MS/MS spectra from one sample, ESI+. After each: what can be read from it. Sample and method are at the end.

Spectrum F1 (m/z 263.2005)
* 79.054  55 C6H7+ loss of C11H20O2
* 81.070  29 C6H9+ loss of C11H18O2
* 83.086  6 C6H11+ loss of C11H16O2
* 91.054  33 C7H7+ loss of C10H20O2
* 93.070  100 C7H9+ loss of C10H18O2
* 95.049  10 C6H7O+ loss of C11H20O
* 95.086  22 C7H11+ loss of C10H16O2
* 105.070  21 C8H9+ loss of C9H18O2
* 107.086  53 C8H11+ loss of C9H16O2
* 109.101  11 C8H13+ loss of C9H14O2
* 119.086  31 C9H11+ loss of C8H16O2
* 121.101  60 C9H13+ loss of C8H14O2
* 131.085  10 C10H11+ loss of C7H16O2
* 133.101  44 C10H13+ loss of C7H14O2
* 135.117  40 C10H15+ loss of C7H12O2
* 143.086  6 C11H11+ loss of C6H16O2
* 145.101  8 C11H13+ loss of C6H14O2
* 147.117  25 C11H15+ loss of C6H12O2
* 149.132  9 C11H17+ loss of C6H10O2
* 157.101  9
* 171.117  11
* 175.148  9 C13H19+ loss of C4H8O2
* 189.164  21 C14H21+ loss of C3H6O2
* 199.148  13 C15H19+ loss of C2H8O2
* 213.164  14 C16H21+ loss of CH6O2
* 217.159  11 C15H21O+ loss of C2H6O
* 231.174  12 C16H23O+ loss of CH4O
* 263.201  53 C17H27O2+ precursor
Which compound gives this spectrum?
Composition C17H27O2+; not identified further. Retention 728 s.

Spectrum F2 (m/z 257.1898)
* 79.054  4
* 81.070  8 C6H9+ loss of C12H16O
* 91.054  6 C7H7+ loss of C11H18O
* 95.085  5 C7H11+ loss of C11H14O
* 105.070  6 C8H9+ loss of C10H16O
* 107.086  3
* 109.101  4
* 117.070  13 C9H9+ loss of C9H16O
* 119.086  3
* 129.070  9 C10H9+ loss of C8H16O
* 131.086  28 C10H11+ loss of C8H14O
* 133.101  4
* 141.070  4 C11H9+ loss of C7H16O
* 143.086  18 C11H11+ loss of C7H14O
* 145.101  100 C11H13+ loss of C7H12O
* 155.086  5 C12H11+ loss of C6H14O
* 157.101  11 C12H13+ loss of C6H12O
* 159.117  18 C12H15+ loss of C6H10O
* 169.101  9 C13H13+ loss of C5H12O
* 171.117  22 C13H15+ loss of C5H10O
* 173.132  8 C13H17+ loss of C5H8O
* 183.117  13 C14H15+ loss of C4H10O
* 185.133  5 C14H17+ loss of C4H8O
* 187.112  3
* 197.133  12 C15H17+ loss of C3H8O
* 229.195  7 C17H25+ loss of CO
* 239.180  18 C18H23+ loss of H2O
* 257.190  43 C18H25O+ precursor
Annotation?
Composition C18H25O+; not identified further. Retention 729 s.

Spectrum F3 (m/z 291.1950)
* 71.086  11
* 79.054  31 C6H7+
* 81.034  10
* 81.070  23 C6H9+
* 91.054  22 C7H7+
* 93.070  31 C7H9+ loss of C11H18O3
* 95.049  10 C6H7O+ loss of C12H20O2
* 95.086  17 C7H11+ loss of C11H16O3
* 99.080  9
* 105.070  20 C8H9+ loss of C10H18O3
* 107.049  50 C7H7O+ loss of C11H20O2
* 107.086  24 C8H11+ loss of C10H16O3
* 109.065  23 C7H9O+ loss of C11H18O2
* 117.070  12 C9H9+ loss of C9H18O3
* 119.086  17 C9H11+ loss of C9H16O3
* 121.101  12 C9H13+ loss of C9H14O3
* 131.085  16 C10H11+ loss of C8H16O3
* 133.101  12 C10H13+ loss of C8H14O3
* 135.081  47 C9H11O+ loss of C9H16O2
* 145.101  11 C11H13+ loss of C7H14O3
* 147.117  9 C11H15+ loss of C7H12O3
* 149.096  37 C10H13O+ loss of C8H14O2
* 165.091  33 C10H13O2+ loss of C8H14O
* 179.107  17 C11H15O2+ loss of C7H12O
* 217.159  10
* 245.190  16
* 273.185  29 C18H25O2+ loss of H2O
* 291.195  100 C18H27O3+ precursor
Best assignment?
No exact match. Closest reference: FA 18:4+1O, CCC=CCC1C(=O)C=CC1CCCCCCCC(=O)O ([M+H-H2O]+ 275.2006), shifted by +15.9949 (+O). Ion formula C18H27O3+. The scaffold is a hypothesis. Retention 729 s.

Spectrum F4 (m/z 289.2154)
* 79.054  16 C6H7+
* 81.070  19 C6H9+
* 83.086  8 C6H11+
* 91.054  41 C7H7+ loss of C12H22O2
* 93.070  14 C7H9+ loss of C12H20O2
* 95.086  16 C7H11+ loss of C12H18O2
* 97.101  6 C7H13+ loss of C12H16O2
* 105.070  69 C8H9+ loss of C11H20O2
* 107.086  12 C8H11+ loss of C11H18O2
* 109.101  6 C8H13+ loss of C11H16O2
* 117.070  13 C9H9+ loss of C10H20O2
* 119.086  49 C9H11+ loss of C10H18O2
* 121.101  7 C9H13+ loss of C10H16O2
* 131.086  20 C10H11+ loss of C9H18O2
* 133.101  59 C10H13+ loss of C9H16O2
* 143.086  5 C11H11+ loss of C8H18O2
* 145.101  38 C11H13+ loss of C8H16O2
* 147.117  41 C11H15+ loss of C8H14O2
* 157.101  8 C12H13+ loss of C7H16O2
* 159.117  17 C12H15+ loss of C7H14O2
* 161.133  10 C12H17+ loss of C7H12O2
* 171.117  9 C13H15+ loss of C6H14O2
* 173.133  11 C13H17+ loss of C6H12O2
* 183.117  7
* 197.133  5
* 239.179  9 C18H23+ loss of CH6O2
* 257.190  24 C18H25O+ loss of CH4O
* 289.215  100 C19H29O2+ precursor
Annotation?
Composition C19H29O2+; not identified further. Retention 729 s.

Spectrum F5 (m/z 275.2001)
* 79.054  16 C6H7+ loss of C12H20O2
* 81.070  13 C6H9+ loss of C12H18O2
* 83.086  4 C6H11+ loss of C12H16O2
* 91.054  26 C7H7+ loss of C11H20O2
* 93.070  14 C7H9+ loss of C11H18O2
* 95.086  10 C7H11+ loss of C11H16O2
* 105.070  38 C8H9+ loss of C10H18O2
* 107.049  6 C7H7O+ loss of C11H20O
* 107.086  15 C8H11+ loss of C10H16O2
* 109.101  8 C8H13+ loss of C10H14O2
* 117.070  7 C9H9+ loss of C9H18O2
* 119.086  26 C9H11+ loss of C9H16O2
* 121.101  7 C9H13+ loss of C9H14O2
* 131.086  12 C10H11+ loss of C8H16O2
* 133.101  32 C10H13+ loss of C8H14O2
* 135.081  3 C9H11O+ loss of C9H16O
* 135.117  3 C10H15+ loss of C8H12O2
* 145.101  16 C11H13+ loss of C7H14O2
* 147.117  26 C11H15+ loss of C7H12O2
* 149.096  17 C10H13O+ loss of C8H14O
* 159.117  10 C12H15+ loss of C6H12O2
* 161.133  6 C12H17+ loss of C6H10O2
* 163.112  3 C11H15O+ loss of C7H12O
* 173.132  4 C13H17+ loss of C5H10O2
* 229.195  3 C17H25+ loss of CH2O2
* 239.179  4 C18H23+ loss of 2 H2O
* 257.190  13 C18H25O+ loss of H2O
* 275.200  100 C18H27O2+ precursor
Identity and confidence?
Composition C18H27O2+; not identified further. Retention 730 s.

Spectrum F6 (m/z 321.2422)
* 79.054  32 C6H7+
* 81.070  28 C6H9+
* 83.086  11 C6H11+
* 91.054  18 C7H7+
* 93.070  29 C7H9+
* 95.049  11 C6H7O+
* 95.086  20 C7H11+
* 97.065  18 C6H9O+
* 97.101  24 C7H13+
* 105.070  30 C8H9+
* 107.086  70 C8H11+
* 109.101  11 C8H13+
* 119.086  23 C9H11+
* 121.101  15 C9H13+
* 125.096  25 C8H13O+ loss of C12H20O2
* 131.086  14 C10H11+ loss of C10H22O3
* 133.101  23 C10H13+ loss of C10H20O3
* 135.080  14 C9H11O+ loss of C11H22O2
* 135.117  10 C10H15+ loss of C10H18O3
* 145.101  21 C11H13+ loss of C9H20O3
* 147.117  17 C11H15+ loss of C9H18O3
* 149.096  30 C10H13O+ loss of C10H20O2
* 151.112  18 C10H15O+ loss of C10H18O2
* 159.117  14 C12H15+ loss of C8H18O3
* 217.144  15
* 257.190  15 C18H25O+ loss of C2H8O2
* 275.200  100 C18H27O2+ loss of C2H6O
* 321.242  16 C20H33O3+ precursor
Identity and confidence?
Composition C20H33O3+; not identified further. Retention 730 s.

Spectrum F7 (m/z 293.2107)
* 79.054  58 C6H7+
* 81.070  25 C6H9+
* 83.049  9 C5H7O+
* 83.086  14 C6H11+
* 91.054  30 C7H7+
* 93.070  49 C7H9+
* 95.049  14 C6H7O+ loss of C12H22O2
* 95.086  23 C7H11+ loss of C11H18O3
* 97.101  20 C7H13+ loss of C11H16O3
* 105.070  36 C8H9+ loss of C10H20O3
* 107.049  19 C7H7O+ loss of C11H22O2
* 107.086  62 C8H11+ loss of C10H18O3
* 109.101  19 C8H13+ loss of C10H16O3
* 117.070  10 C9H9+ loss of C9H20O3
* 119.086  33 C9H11+ loss of C9H18O3
* 121.101  22 C9H13+ loss of C9H16O3
* 125.096  21 C8H13O+ loss of C10H16O2
* 131.085  15 C10H11+ loss of C8H18O3
* 133.101  30 C10H13+ loss of C8H16O3
* 145.101  13 C11H13+ loss of C7H16O3
* 147.117  24 C11H15+ loss of C7H14O3
* 149.096  38 C10H13O+ loss of C8H16O2
* 151.112  44 C10H15O+ loss of C8H14O2
* 159.117  15 C12H15+ loss of C6H14O3
* 189.112  9
* 257.190  15 C18H25O+ loss of 2 H2O
* 275.200  100 C18H27O2+ loss of H2O
* 293.211  23 C18H29O3+ precursor
Identity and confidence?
Composition C18H29O3+; not identified further. Retention 731 s.

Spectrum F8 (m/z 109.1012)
* 71.941  2
* 72.937  2
* 74.998  3
* 77.999  2
* 79.054  12 C6H7+ loss of C2H6
* 80.062  1
* 81.034  3
* 81.070  42 C6H9+ loss of C2H4
* 84.003  1
* 86.007  7
* 87.004  26
* 89.951  1
* 90.948  1
* 91.054  1
* 94.041  1
* 94.078  1
* 95.012  1
* 96.009  3
* 98.013  1
* 105.070  1
* 107.086  6
* 109.101  100 C8H13+ precursor
Best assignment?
Composition C8H13+; not identified further. Retention 732 s.

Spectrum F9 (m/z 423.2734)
* 79.054  10 C6H7+
* 81.034  3
* 81.070  11 C6H9+
* 91.054  5 C7H7+
* 93.070  10 C7H9+
* 95.086  10 C7H11+
* 97.029  13
* 99.044  6
* 105.070  5 C8H9+
* 107.086  7 C8H11+
* 109.101  7 C8H13+
* 119.086  5 C9H11+
* 121.101  7 C9H13+
* 123.081  5 C8H11O+
* 127.039  4
* 131.086  4 C10H11+
* 133.101  3 C10H13+
* 135.117  5 C10H15+
* 145.102  3 C11H13+
* 147.117  3 C11H15+
* 149.133  3 C11H17+
* 159.117  3 C12H15+
* 179.143  5 C12H19O+
* 261.220  3 C18H29O+ loss of C6H10O5
* 331.263  4
* 377.228  3
* 405.262  8 C24H37O5+ loss of H2O
* 423.271  100 C24H39O6+ precursor
Best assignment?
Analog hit: FA 18:3 | [M+H-H2O]+ | delta +162.0528 | +C6H10O5. Ion formula C24H39O6+. The formula is firmer than the structure. Retention 734 s.

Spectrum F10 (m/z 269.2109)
* 79.054  35 C6H7+ loss of C10H22O3
* 81.070  100 C6H9+ loss of C10H20O3
* 83.049  8 C5H7O+ loss of C11H22O2
* 83.086  15 C6H11+ loss of C10H18O3
* 85.065  100 C5H9O+ loss of C11H20O2
* 91.054  23 C7H7+ loss of C9H22O3
* 93.070  82 C7H9+ loss of C9H20O3
* 95.049  7 C6H7O+ loss of C10H22O2
* 95.086  47 C7H11+ loss of C9H18O3
* 97.065  19 C6H9O+ loss of C10H20O2
* 99.080  9 C6H11O+ loss of C10H18O2
* 105.070  11 C8H9+ loss of C8H20O3
* 107.086  38 C8H11+ loss of C8H18O3
* 109.065  8 C7H9O+ loss of C9H20O2
* 109.101  9 C8H13+ loss of C8H16O3
* 111.081  8 C7H11O+ loss of C9H18O2
* 117.070  19 C9H9+ loss of C7H20O3
* 121.101  18 C9H13+ loss of C7H16O3
* 123.080  7 C8H11O+ loss of C8H18O2
* 131.086  20 C10H11+ loss of C6H18O3
* 133.101  23 C10H13+ loss of C6H16O3
* 135.117  42 C10H15+ loss of C6H14O3
* 149.133  58 C11H17+ loss of C5H12O3
* 159.117  59
* 177.127  34
* 195.138  15 C12H19O2+ loss of C4H10O
* 223.169  9 C14H23O2+ loss of C2H6O
* 269.212  11 C16H29O3+ precursor
Best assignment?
Ion formula probably C16H29O3+. Retention 734 s.

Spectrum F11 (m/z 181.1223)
* 79.054  7 C6H7+ loss of C5H10O2
* 81.033  2
* 81.070  5 C6H9+ loss of C5H8O2
* 83.049  21 C5H7O+ loss of C6H10O
* 91.054  3
* 93.070  10 C7H9+ loss of C4H8O2
* 95.049  5 C6H7O+ loss of C5H10O
* 95.086  3
* 97.065  7 C6H9O+ loss of C5H8O
* 105.070  2
* 107.086  10 C8H11+ loss of C3H6O2
* 109.065  2
* 111.044  100 C6H7O2+ loss of C5H10
* 111.081  1
* 116.972  12
* 117.070  2
* 119.086  4
* 121.065  4
* 121.101  11 C9H13+ loss of C2H4O2
* 123.081  11 C8H11O+ loss of C3H6O
* 125.060  21 C7H9O2+ loss of C4H8
* 135.080  3
* 135.117  6 C10H15+ loss of CH2O2
* 139.075  3
* 139.988  2
* 145.101  6 C11H13+ loss of 2 H2O
* 163.112  34 C11H15O+ loss of H2O
* 181.122  30 C11H17O2+ precursor
Which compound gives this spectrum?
Composition C11H17O2+; not identified further. Retention 737 s.

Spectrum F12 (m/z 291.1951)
* 79.054  31 C6H7+
* 81.034  11
* 81.070  28 C6H9+
* 91.054  25 C7H7+
* 93.070  29 C7H9+ loss of C11H18O3
* 95.049  27 C6H7O+ loss of C12H20O2
* 95.086  22 C7H11+ loss of C11H16O3
* 105.070  25 C8H9+ loss of C10H18O3
* 107.049  59 C7H7O+ loss of C11H20O2
* 107.086  20 C8H11+ loss of C10H16O3
* 109.029  13
* 109.065  18 C7H9O+ loss of C11H18O2
* 109.101  12 C8H13+ loss of C10H14O3
* 117.070  11 C9H9+ loss of C9H18O3
* 119.086  22 C9H11+ loss of C9H16O3
* 121.065  15 C8H9O+ loss of C10H18O2
* 121.101  13 C9H13+ loss of C9H14O3
* 131.086  18 C10H11+ loss of C8H16O3
* 133.101  22 C10H13+ loss of C8H14O3
* 135.081  29 C9H11O+ loss of C9H16O2
* 143.086  11 C11H11+ loss of C7H16O3
* 145.101  14 C11H13+ loss of C7H14O3
* 149.096  38 C10H13O+ loss of C8H14O2
* 161.096  13 C11H13O+ loss of C7H14O2
* 179.107  76 C11H15O2+ loss of C7H12O
* 263.200  11 C17H27O2+ loss of CO
* 273.185  31 C18H25O2+ loss of H2O
* 291.195  100 C18H27O3+ precursor
What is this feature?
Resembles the [M+H-H2O]+ spectrum of FA 18:4+1O (CCC=CCC1C(=O)C=CC1CCCCCCCC(=O)O, m/z 275.2006); the precursor differs by +O. Ion formula C18H27O3+. The link is tentative. Retention 738 s.

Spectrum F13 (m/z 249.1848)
* 79.054  7 C6H7+ loss of C10H18O2
* 81.070  11 C6H9+ loss of C10H16O2
* 91.054  4 C7H7+ loss of C9H18O2
* 93.070  8 C7H9+ loss of C9H16O2
* 95.049  3 C6H7O+ loss of C10H18O
* 95.086  13 C7H11+ loss of C9H14O2
* 97.065  18 C6H9O+ loss of C10H16O
* 97.101  4 C7H13+ loss of C9H12O2
* 105.070  5 C8H9+ loss of C8H16O2
* 107.086  8 C8H11+ loss of C8H14O2
* 109.065  5 C7H9O+ loss of C9H16O
* 109.101  5 C8H13+ loss of C8H12O2
* 119.086  6 C9H11+ loss of C7H14O2
* 121.101  7 C9H13+ loss of C7H12O2
* 123.117  3 C9H15+ loss of C7H10O2
* 133.101  5 C10H13+ loss of C6H12O2
* 135.117  3 C10H15+ loss of C6H10O2
* 137.060  23 C8H9O2+ loss of C8H16
* 147.117  3 C11H15+ loss of C5H10O2
* 153.127  3 C10H17O+ loss of C6H8O
* 161.132  7 C12H17+ loss of C4H8O2
* 165.128  6 C11H17O+ loss of C5H8O
* 175.148  4 C13H19+ loss of C3H6O2
* 177.164  4 C13H21+ loss of C3H4O2
* 179.143  5 C12H19O+ loss of C4H6O
* 193.122  61 C12H17O2+ loss of C4H8
* 231.211  11
* 249.185  100 C16H25O2+ precursor
Best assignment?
Likely formula C16H24O2 ([M+H]+, ion C16H25O2+). Retention 738 s.

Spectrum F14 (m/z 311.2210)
* 71.086  24 C5H11+
* 79.054  46 C6H7+
* 81.070  87 C6H9+
* 83.086  30 C6H11+
* 91.054  41 C7H7+
* 93.070  72 C7H9+
* 95.049  28 C6H7O+
* 95.086  100 C7H11+
* 97.101  26 C7H13+
* 105.070  34 C8H9+
* 107.086  47 C8H11+
* 109.101  60 C8H13+
* 119.086  43 C9H11+ loss of C9H20O4
* 121.101  48 C9H13+ loss of C9H18O4
* 123.081  29 C8H11O+ loss of C10H20O3
* 125.096  60 C8H13O+ loss of C10H18O3
* 131.086  24 C10H11+ loss of C8H20O4
* 133.101  32 C10H13+ loss of C8H18O4
* 135.117  23 C10H15+ loss of C8H16O4
* 137.096  35 C9H13O+ loss of C9H18O3
* 139.112  22 C9H15O+ loss of C9H16O3
* 151.112  33 C10H15O+ loss of C8H16O3
* 163.112  22 C11H15O+ loss of C7H16O3
* 177.128  24 C12H17O+ loss of C6H14O3
* 257.190  22 C18H25O+ loss of 3 H2O
* 275.200  65 C18H27O2+ loss of 2 H2O
* 293.210  86 C18H29O3+ loss of H2O
* 311.221  41 C18H31O4+ precursor
Which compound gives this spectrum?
Composition C18H31O4+; not identified further. Retention 738 s.

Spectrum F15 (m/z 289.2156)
* 79.054  19 C6H7+
* 81.070  20 C6H9+
* 83.086  9 C6H11+
* 91.054  42 C7H7+ loss of C12H22O2
* 93.070  18 C7H9+ loss of C12H20O2
* 95.086  16 C7H11+ loss of C12H18O2
* 105.070  70 C8H9+ loss of C11H20O2
* 107.086  13 C8H11+ loss of C11H18O2
* 109.101  6 C8H13+ loss of C11H16O2
* 117.070  14 C9H9+ loss of C10H20O2
* 119.086  53 C9H11+ loss of C10H18O2
* 121.101  7 C9H13+ loss of C10H16O2
* 131.086  20 C10H11+ loss of C9H18O2
* 133.101  50 C10H13+ loss of C9H16O2
* 143.086  6 C11H11+ loss of C8H18O2
* 145.101  28 C11H13+ loss of C8H16O2
* 147.117  43 C11H15+ loss of C8H14O2
* 157.102  9 C12H13+ loss of C7H16O2
* 159.081  8 C11H11O+ loss of C8H18O
* 159.117  21 C12H15+ loss of C7H14O2
* 161.133  10 C12H17+ loss of C7H12O2
* 171.117  6 C13H15+ loss of C6H14O2
* 173.133  10 C13H17+ loss of C6H12O2
* 183.117  7
* 239.179  7 C18H23+ loss of CH6O2
* 257.190  17 C18H25O+ loss of CH4O
* 271.169  7
* 289.216  100 C19H29O2+ precursor
What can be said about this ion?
Composition C19H29O2+; not identified further. Retention 739 s.

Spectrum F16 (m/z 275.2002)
* 79.054  13 C6H7+ loss of C12H20O2
* 81.070  16 C6H9+ loss of C12H18O2
* 83.086  5 C6H11+ loss of C12H16O2
* 91.054  26 C7H7+ loss of C11H20O2
* 93.070  16 C7H9+ loss of C11H18O2
* 95.049  3 C6H7O+ loss of C12H20O
* 95.086  11 C7H11+ loss of C11H16O2
* 105.070  41 C8H9+ loss of C10H18O2
* 107.049  8 C7H7O+ loss of C11H20O
* 107.086  14 C8H11+ loss of C10H16O2
* 109.101  6 C8H13+ loss of C10H14O2
* 117.070  8 C9H9+ loss of C9H18O2
* 119.086  27 C9H11+ loss of C9H16O2
* 121.101  8 C9H13+ loss of C9H14O2
* 131.086  15 C10H11+ loss of C8H16O2
* 133.101  32 C10H13+ loss of C8H14O2
* 135.081  6 C9H11O+ loss of C9H16O
* 135.117  3 C10H15+ loss of C8H12O2
* 145.101  16 C11H13+ loss of C7H14O2
* 147.117  23 C11H15+ loss of C7H12O2
* 149.096  10 C10H13O+ loss of C8H14O
* 157.101  4 C12H13+ loss of C6H14O2
* 159.117  8 C12H15+ loss of C6H12O2
* 161.133  5 C12H17+ loss of C6H10O2
* 173.132  5 C13H17+ loss of C5H10O2
* 239.179  4 C18H23+ loss of 2 H2O
* 257.190  11 C18H25O+ loss of H2O
* 275.200  100 C18H27O2+ precursor
Which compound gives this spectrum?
Composition C18H27O2+; not identified further. Likely class: Fatty Acyls. Retention 739 s.

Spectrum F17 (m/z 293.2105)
* 79.054  26 C6H7+
* 81.034  12 C5H5O+
* 81.070  31 C6H9+
* 83.049  9 C5H7O+
* 91.054  20 C7H7+
* 93.070  29 C7H9+
* 95.049  98 C6H7O+ loss of C12H22O2
* 95.086  21 C7H11+ loss of C11H18O3
* 97.065  12 C6H9O+ loss of C12H20O2
* 105.070  19 C8H9+ loss of C10H20O3
* 107.049  15 C7H7O+ loss of C11H22O2
* 107.086  23 C8H11+ loss of C10H18O3
* 109.101  9 C8H13+ loss of C10H16O3
* 119.086  16 C9H11+ loss of C9H18O3
* 121.101  23 C9H13+ loss of C9H16O3
* 131.086  15 C10H11+ loss of C8H18O3
* 133.101  18 C10H13+ loss of C8H16O3
* 135.080  27 C9H11O+ loss of C9H18O2
* 139.112  10 C9H15O+ loss of C9H14O2
* 145.101  12 C11H13+ loss of C7H16O3
* 149.096  12 C10H13O+ loss of C8H16O2
* 151.112  27 C10H15O+ loss of C8H14O2
* 159.117  12 C12H15+ loss of C6H14O3
* 177.128  14 C12H17O+ loss of C6H12O2
* 207.138  14 C13H19O2+ loss of C5H10O
* 237.149  45 C14H21O3+ loss of C4H8
* 275.200  58 C18H27O2+ loss of H2O
* 293.211  100 C18H29O3+ precursor
Which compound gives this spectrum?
Composition C18H29O3+; not identified further. May be an in-source fragment of F14. Retention 740 s.

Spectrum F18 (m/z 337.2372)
* 79.054  40 C6H7+
* 81.070  100 C6H9+
* 83.086  38 C6H11+
* 91.054  31 C7H7+
* 93.070  49 C7H9+
* 95.049  17 C6H7O+
* 95.086  90 C7H11+
* 97.101  48 C7H13+
* 105.070  25 C8H9+
* 107.049  13 C7H7O+
* 107.086  46 C8H11+
* 109.065  20 C7H9O+
* 109.101  52 C8H13+
* 119.086  29 C9H11+
* 121.065  18 C8H9O+
* 121.101  28 C9H13+
* 123.080  23 C8H11O+
* 123.117  20 C9H15+
* 125.096  31 C8H13O+
* 131.086  16 C10H11+
* 133.101  19 C10H13+
* 135.080  20 C9H11O+
* 135.117  13 C10H15+
* 145.101  15 C11H13+ loss of C9H20O4
* 147.117  14 C11H15+ loss of C9H18O4
* 263.237  17
* 273.185  40
* 291.195  62
Identity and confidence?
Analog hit: FA 18:3;O2 | [M+H-H2O]+ | delta +44.0262 | +C2H4O. Ion formula C20H33O4+. The formula is firmer than the structure. Retention 740 s.

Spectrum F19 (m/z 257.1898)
* 81.070  8 C6H9+ loss of C12H16O
* 91.054  6 C7H7+ loss of C11H18O
* 93.070  3
* 95.086  5 C7H11+ loss of C11H14O
* 105.070  6 C8H9+ loss of C10H16O
* 109.101  4 C8H13+ loss of C10H12O
* 117.070  15 C9H9+ loss of C9H16O
* 119.086  3
* 128.062  3
* 129.070  12 C10H9+ loss of C8H16O
* 130.078  3
* 131.086  33 C10H11+ loss of C8H14O
* 133.101  3
* 141.070  6 C11H9+ loss of C7H16O
* 143.086  21 C11H11+ loss of C7H14O
* 145.101  100 C11H13+ loss of C7H12O
* 155.086  7 C12H11+ loss of C6H14O
* 157.101  12 C12H13+ loss of C6H12O
* 159.117  19 C12H15+ loss of C6H10O
* 169.101  9 C13H13+ loss of C5H12O
* 171.117  24 C13H15+ loss of C5H10O
* 173.133  8 C13H17+ loss of C5H8O
* 183.117  16 C14H15+ loss of C4H10O
* 185.133  5 C14H17+ loss of C4H8O
* 197.133  14 C15H17+ loss of C3H8O
* 211.148  3
* 239.180  19 C18H23+ loss of H2O
* 257.190  45 C18H25O+ precursor
Identity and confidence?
Composition C18H25O+; not identified further. Retention 741 s.

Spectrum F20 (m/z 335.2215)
* 79.054  38 C6H7+
* 81.070  52 C6H9+
* 83.049  68 C5H7O+
* 91.054  40 C7H7+
* 93.070  42 C7H9+
* 95.086  36 C7H11+
* 105.070  35 C8H9+
* 107.049  28 C7H7O+
* 107.086  35 C8H11+
* 109.065  24 C7H9O+
* 111.044  64 C6H7O2+
* 119.086  36 C9H11+
* 123.080  24 C8H11O+
* 131.086  23 C10H11+
* 133.101  26 C10H13+
* 135.080  26 C9H11O+
* 145.101  22 C11H13+ loss of C9H18O4
* 147.081  21 C10H11O+ loss of C10H20O3
* 159.081  30 C11H11O+ loss of C9H20O3
* 161.096  20 C11H13O+ loss of C9H18O3
* 163.075  20 C10H11O2+ loss of C10H20O2
* 233.154  23 C15H21O2+ loss of C5H10O2
* 243.174  20 C17H23O+ loss of C3H8O3
* 261.185  35 C17H25O2+ loss of C3H6O2
* 271.169  39 C18H23O2+ loss of C2H8O2
* 289.180  100 C18H25O3+ loss of C2H6O
* 317.210  29 C20H29O3+ loss of H2O
* 335.221  38 C20H31O4+ precursor
Identity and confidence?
Composition C20H31O4+; not identified further. Retention 742 s.

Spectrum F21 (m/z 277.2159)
* 71.086  22 C5H11+
* 79.054  38 C6H7+ loss of C12H22O2
* 81.070  38 C6H9+ loss of C12H20O2
* 83.086  7 C6H11+ loss of C12H18O2
* 91.054  16 C7H7+ loss of C11H22O2
* 93.070  59 C7H9+ loss of C11H20O2
* 95.049  8 C6H7O+ loss of C12H22O
* 95.086  26 C7H11+ loss of C11H18O2
* 99.080  19 C6H11O+ loss of C12H18O
* 105.070  18 C8H9+ loss of C10H20O2
* 107.086  38 C8H11+ loss of C10H18O2
* 109.101  14 C8H13+ loss of C10H16O2
* 119.085  16 C9H11+ loss of C9H18O2
* 121.101  29 C9H13+ loss of C9H16O2
* 133.101  14 C10H13+ loss of C8H16O2
* 135.117  32 C10H15+ loss of C8H14O2
* 145.101  13 C11H13+ loss of C7H16O2
* 147.117  12 C11H15+ loss of C7H14O2
* 149.133  18 C11H17+ loss of C7H12O2
* 151.112  10 C10H15O+ loss of C8H14O
* 161.133  15 C12H17+ loss of C6H12O2
* 163.112  16 C11H15O+ loss of C7H14O
* 171.117  7
* 179.143  7 C12H19O+ loss of C6H10O
* 235.169  15 C15H23O2+ loss of C3H6
* 241.195  10 C18H25+ loss of 2 H2O
* 259.206  17 C18H27O+ loss of H2O
* 277.216  100 C18H29O2+ precursor
What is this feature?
Composition C18H29O2+; not identified further. May be an in-source fragment. Retention 744 s.

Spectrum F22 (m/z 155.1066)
* 71.049  10 C4H7O+ loss of C5H8O
* 72.937  49
* 79.054  12 C6H7+ loss of C3H8O2
* 81.070  59 C6H9+ loss of C3H6O2
* 83.086  23 C6H11+ loss of C3H4O2
* 85.065  10 C5H9O+ loss of C4H6O
* 90.948  22
* 91.054  20 C7H7+ loss of C2H8O2
* 93.070  9 C7H9+ loss of C2H6O2
* 95.049  7 C6H7O+ loss of C3H8O
* 95.086  24 C7H11+ loss of C2H4O2
* 97.065  3
* 98.984  2
* 107.085  9 C8H11+ loss of CH4O2
* 108.958  5
* 109.065  5 C7H9O+ loss of C2H6O
* 109.101  100 C8H13+ loss of CH2O2
* 111.080  15 C7H11O+ loss of C2H4O
* 113.964  51
* 119.085  7 C9H11+ loss of 2 H2O
* 131.974  35
* 137.096  9 C9H13O+ loss of H2O
* 153.071  2
* 155.106  5 C9H15O2+ precursor
Identity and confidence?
Likely formula C9H14O2 ([M+H]+, ion C9H15O2+). Retention 745 s.
Candidates for C9H14O2 [M+H]+, with the chance of each: 3-ethyl-2-ethylidenepentanedial, CC=C(C=O)C(CC)CC=O, p=6% | 5,5-dimethyl-3-methylideneoxepan-2-one, C=C1CC(C)(C)CCOC1=O, p=3% | 3-methylidene-4-propan-2-yloxan-2-one, C=C1C(=O)OCCC1C(C)C, p=3% | none of these, p=88%

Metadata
Organism: Solanum lycopersicum
Mass spectrometer: Q Exactive
Preparation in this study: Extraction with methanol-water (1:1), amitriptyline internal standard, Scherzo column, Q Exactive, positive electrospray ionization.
Time: 48h
Material: Seedling
Method: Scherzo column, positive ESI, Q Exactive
Extract: methanol-water (1:1)
Project: Tomato Endophyte Positive Mode
Repository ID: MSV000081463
